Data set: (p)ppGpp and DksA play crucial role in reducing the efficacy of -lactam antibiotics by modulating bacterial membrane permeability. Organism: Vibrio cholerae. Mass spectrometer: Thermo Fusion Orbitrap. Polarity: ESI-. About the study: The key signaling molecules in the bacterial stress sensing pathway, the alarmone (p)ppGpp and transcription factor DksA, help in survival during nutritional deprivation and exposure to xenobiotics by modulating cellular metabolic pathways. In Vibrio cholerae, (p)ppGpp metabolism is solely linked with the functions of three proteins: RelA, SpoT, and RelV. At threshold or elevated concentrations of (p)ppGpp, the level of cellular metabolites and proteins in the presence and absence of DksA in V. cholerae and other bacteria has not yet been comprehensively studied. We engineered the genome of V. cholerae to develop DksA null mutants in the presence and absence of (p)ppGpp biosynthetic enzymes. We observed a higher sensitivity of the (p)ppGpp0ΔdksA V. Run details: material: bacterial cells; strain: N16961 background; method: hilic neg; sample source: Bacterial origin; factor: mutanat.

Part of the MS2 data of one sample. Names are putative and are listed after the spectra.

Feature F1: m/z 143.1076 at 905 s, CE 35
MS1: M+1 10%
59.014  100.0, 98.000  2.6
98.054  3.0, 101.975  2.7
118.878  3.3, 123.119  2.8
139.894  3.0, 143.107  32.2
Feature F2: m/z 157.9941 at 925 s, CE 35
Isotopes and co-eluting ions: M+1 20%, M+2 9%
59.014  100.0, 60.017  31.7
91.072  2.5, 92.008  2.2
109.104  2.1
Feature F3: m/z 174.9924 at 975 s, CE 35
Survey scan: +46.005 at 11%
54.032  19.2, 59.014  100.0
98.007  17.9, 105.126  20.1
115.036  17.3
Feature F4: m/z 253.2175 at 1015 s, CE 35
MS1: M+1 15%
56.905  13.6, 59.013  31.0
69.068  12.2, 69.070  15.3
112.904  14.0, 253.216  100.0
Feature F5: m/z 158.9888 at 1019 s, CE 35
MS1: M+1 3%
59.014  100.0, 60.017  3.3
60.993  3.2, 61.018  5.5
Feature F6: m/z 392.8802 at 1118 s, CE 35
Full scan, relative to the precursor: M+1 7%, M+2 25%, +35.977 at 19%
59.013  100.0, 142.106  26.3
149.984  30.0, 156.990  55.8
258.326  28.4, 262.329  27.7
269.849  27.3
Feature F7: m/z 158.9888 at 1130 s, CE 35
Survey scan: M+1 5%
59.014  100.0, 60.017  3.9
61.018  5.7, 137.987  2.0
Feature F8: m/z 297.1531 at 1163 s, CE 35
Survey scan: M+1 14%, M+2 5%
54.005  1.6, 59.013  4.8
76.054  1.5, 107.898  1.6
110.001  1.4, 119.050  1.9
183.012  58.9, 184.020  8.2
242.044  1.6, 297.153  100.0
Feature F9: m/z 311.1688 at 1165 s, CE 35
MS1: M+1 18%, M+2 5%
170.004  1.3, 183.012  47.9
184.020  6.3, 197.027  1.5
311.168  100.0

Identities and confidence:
F1 (143.1076): Likely formula C8H16O2 ([M-H]-, ion C8H15O2-).
Assigned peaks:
  143.107 = C8H15O2- precursor
  59.014 = C2H3O2- (C6H12 lost)
Chance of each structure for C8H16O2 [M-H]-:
  Hexyl acetate, CCCCCCOC(C)=O: 25%
  not listed: 75%
F2 (157.9941): No confident match or formula.
F3 (174.9924): Unassigned.
F4 (253.2175): The ion is C16H29O2-.
Assigned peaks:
  253.216 = C16H29O2- precursor
  69.070 = C5H9- (C11H20O2 lost)
  59.013 = C2H3O2- (C14H26 lost)
Chance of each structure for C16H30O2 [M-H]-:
  11Z-Tetradecenyl acetate, CCC=CCCCCCCCCCCOC(C)=O: 25%
  12-methyltridec-11-enyl acetate, CC(=O)OCCCCCCCCCCC=C(C)C: 4%
  not listed: 71%
F5 (158.9888): No confident match or formula.
F6 (392.8802): Not annotated.
F7 (158.9888): Unassigned.
F8 (297.1531): Likely formula C16H26O3S ([M-H]-, ion C16H25O3S-).
Assigned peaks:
  297.153 = C16H25O3S- precursor
  184.020 = C8H8O3S-•
  183.012 = C8H7O3S- (C8H18 lost)
  59.013 = C2H3O2-
Chance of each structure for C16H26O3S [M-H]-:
  4-decan-3-ylbenzenesulfonic acid, CCCCCCCC(CC)c1ccc(S(=O)(=O)O)cc1: 9%
  4-decan-2-ylbenzenesulfonic acid, CCCCCCCCC(C)c1ccc(S(=O)(=O)O)cc1: 7%
  4-decylbenzenesulfonic acid, CCCCCCCCCCc1ccc(S(=O)(=O)O)cc1: 5%
  4-decan-5-ylbenzenesulfonic acid, CCCCCC(CCCC)c1ccc(S(=O)(=O)O)cc1: 4%
  C10-LAS, CCCCCCC(CCC)c1ccc(S(=O)(=O)O)cc1: 4%
  not listed: 71%
F9 (311.1688): Likely formula C17H28O3S ([M-H]-, ion C17H27O3S-).
Assigned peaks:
  311.168 = C17H27O3S- precursor
  184.020 = C8H8O3S-•
  183.012 = C8H7O3S- (C9H20 lost)
Chance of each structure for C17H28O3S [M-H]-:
  4-undecan-3-ylbenzenesulfonic acid, CCCCCCCCC(CC)c1ccc(S(=O)(=O)O)cc1: 13%
  4-undecan-6-ylbenzenesulfonic acid, CCCCCC(CCCCC)c1ccc(S(=O)(=O)O)cc1: 11%
  C11-LAS, CCCCCCC(CCCC)c1ccc(S(=O)(=O)O)cc1: 7%
  4-undecan-2-ylbenzenesulfonic acid, CCCCCCCCCC(C)c1ccc(S(=O)(=O)O)cc1: 7%
  not listed: 62%
